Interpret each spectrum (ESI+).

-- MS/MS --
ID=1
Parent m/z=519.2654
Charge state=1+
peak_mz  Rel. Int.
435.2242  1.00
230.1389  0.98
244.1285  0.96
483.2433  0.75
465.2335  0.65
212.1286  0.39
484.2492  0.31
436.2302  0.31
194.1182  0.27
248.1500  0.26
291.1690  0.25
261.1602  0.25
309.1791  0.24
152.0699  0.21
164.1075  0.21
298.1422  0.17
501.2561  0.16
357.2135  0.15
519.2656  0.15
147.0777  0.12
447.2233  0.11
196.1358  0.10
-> C22H39N4O10+; most likely C22H38N4O10 as [M+H]+. No structure assigned. Likely class: Carboxylic acids and derivatives. (p = 0.91). It comes off at 114 s.
Peak assignments: 152.0699 C8H10NO2+ | 164.1075 C10H14NO+ | 212.1286 C11H18NO3+ | 230.1389 C11H20NO4+ | 244.1285 C10H18N3O4+ | 261.1602 C15H21N2O2+ | 291.1690 C16H23N2O3+ | 309.1791 C16H25N2O4+ | 357.2135 C16H29N4O5+ | 435.2242 C21H31N4O6+ | 465.2335 C22H33N4O7+ | 483.2433 C22H35N4O8+ | 501.2561 C22H37N4O9+ | 519.2656 precursor

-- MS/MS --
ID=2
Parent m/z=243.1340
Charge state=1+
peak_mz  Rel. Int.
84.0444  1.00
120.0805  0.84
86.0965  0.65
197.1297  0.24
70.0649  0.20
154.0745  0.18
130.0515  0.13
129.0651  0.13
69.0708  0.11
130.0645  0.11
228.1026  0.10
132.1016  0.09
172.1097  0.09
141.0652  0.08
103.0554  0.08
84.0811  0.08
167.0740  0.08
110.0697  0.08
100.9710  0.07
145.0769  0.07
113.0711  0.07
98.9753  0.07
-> The ion is C11H19N2O4+. (p = 1.00). It comes off at 148 s.
Peak assignments: 70.0649 C4H8N+ | 84.0444 C4H6NO+ | 84.0811 C5H10N+ | 86.0965 C5H12N+ | 113.0711 C5H9N2O+ | 120.0805 C8H10N+ | 129.0651 C5H9N2O2+ | 130.0515 C8H6N2+• | 130.0645 C9H8N+ | 132.1016 C6H14NO2+ | 141.0652 C6H9N2O2+

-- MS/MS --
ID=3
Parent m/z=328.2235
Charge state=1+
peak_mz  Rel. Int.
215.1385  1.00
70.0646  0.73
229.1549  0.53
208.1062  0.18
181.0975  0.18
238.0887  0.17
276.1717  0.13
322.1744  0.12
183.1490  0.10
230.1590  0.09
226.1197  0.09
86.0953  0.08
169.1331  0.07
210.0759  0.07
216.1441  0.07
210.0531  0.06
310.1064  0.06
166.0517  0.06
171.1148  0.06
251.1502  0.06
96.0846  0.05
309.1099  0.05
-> C16H30N3O4+; most likely C16H29N3O4 as [M+H]+. No structure assigned. (p = 0.94). It comes off at 149 s.
Ranked candidates for C16H29N3O4 [M+H]+: Diprotin B, CC(C)CC(NC(=O)C1CCCN1C(=O)C(N)C(C)C)C(=O)O, p=0.09 | CCC(C)C(NC(=O)C1CCCN1C(=O)C(N)C(C)C)C(=O)O, p=0.05 | Ile-Pro-Val, CCC(C)C(N)C(=O)N1CCCC1C(=O)NC(C(=O)O)C(C)C, p=0.04 | something else, p=0.82
Peak assignments: 70.0646 C4H8N+ | 86.0953 C5H12N+ | 169.1331 C9H17N2O+ | 181.0975 C9H13N2O2+ | 183.1490 C10H19N2O+ | 215.1385 C10H19N2O3+ | 229.1549 C11H21N2O3+

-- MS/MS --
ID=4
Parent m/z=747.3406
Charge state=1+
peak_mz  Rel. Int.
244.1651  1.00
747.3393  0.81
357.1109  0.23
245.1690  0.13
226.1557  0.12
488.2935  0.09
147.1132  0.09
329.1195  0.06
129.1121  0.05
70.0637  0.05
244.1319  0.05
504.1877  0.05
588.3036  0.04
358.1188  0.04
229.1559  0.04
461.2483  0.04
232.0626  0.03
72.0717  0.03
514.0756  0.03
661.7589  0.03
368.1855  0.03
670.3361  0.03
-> Level 4: C38H44F2N8O6 | [M+H]+. It comes off at 208 s.
Peak assignments: 147.1132 C6H15N2O2+ | 226.1557 C8H21FN3O3+ | 244.1651 C11H22N3O3+ | 504.1877 C26H26N5O6+ | 747.3393 precursor

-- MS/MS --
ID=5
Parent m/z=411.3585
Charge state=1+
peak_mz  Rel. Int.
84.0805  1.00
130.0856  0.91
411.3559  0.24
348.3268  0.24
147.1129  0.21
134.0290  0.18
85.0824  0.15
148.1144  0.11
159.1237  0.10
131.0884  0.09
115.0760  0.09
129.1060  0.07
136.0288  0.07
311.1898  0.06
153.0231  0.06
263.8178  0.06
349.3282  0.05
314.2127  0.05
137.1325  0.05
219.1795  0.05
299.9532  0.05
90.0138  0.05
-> C24H47N2O3+; most likely C24H46N2O3 as [M+H]+. No structure assigned. Likely class: Carboxylic acids and derivatives. (p = 0.97). It comes off at 395 s.
Peak assignments: 84.0805 C5H10N+ | 115.0760 C6H11O2+ | 130.0856 C6H12NO2+ | 137.1325 C10H17+ | 147.1129 C6H15N2O2+ | 348.3268 C23H42NO+ | 411.3559 precursor

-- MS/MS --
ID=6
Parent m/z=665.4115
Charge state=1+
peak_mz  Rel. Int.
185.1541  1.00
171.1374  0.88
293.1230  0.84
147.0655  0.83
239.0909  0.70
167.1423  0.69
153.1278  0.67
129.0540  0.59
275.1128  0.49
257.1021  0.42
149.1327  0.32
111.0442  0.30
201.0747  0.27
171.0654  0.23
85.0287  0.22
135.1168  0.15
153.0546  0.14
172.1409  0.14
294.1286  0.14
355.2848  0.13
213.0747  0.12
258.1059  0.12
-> C33H61O13+; most likely C33H60O13 as [M+H]+. No structure assigned. (p = 0.98). It comes off at 426 s.
Peak assignments: 85.0287 C4H5O2+ | 111.0442 C6H7O2+ | 129.0540 C6H9O3+ | 135.1168 C10H15+ | 147.0655 C6H11O4+ | 149.1327 C11H17+ | 153.0546 C8H9O3+ | 153.1278 C10H17O+ | 167.1423 C11H19O+ | 171.0654 C8H11O4+ | 171.1374 C10H19O2+ | 185.1541 C11H21O2+ | 201.0747 C9H13O5+ | 213.0747 C10H13O5+ | 239.0909 C12H15O5+ | 257.1021 C12H17O6+ | 275.1128 C12H19O7+ | 293.1230 C12H21O8+ | 355.2848 C21H39O4+

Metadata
Organism or sample type: Pseudomonas aeruginosa
Mass spectrometer: impact
Sample metadata: strain: PAO1; medium: LB; time: 72 h; setting: static 24-well plate, 37 C
Project: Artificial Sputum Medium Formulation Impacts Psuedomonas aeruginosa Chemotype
Keywords: artificial sputum medium, ASM, Biofilm
Accession: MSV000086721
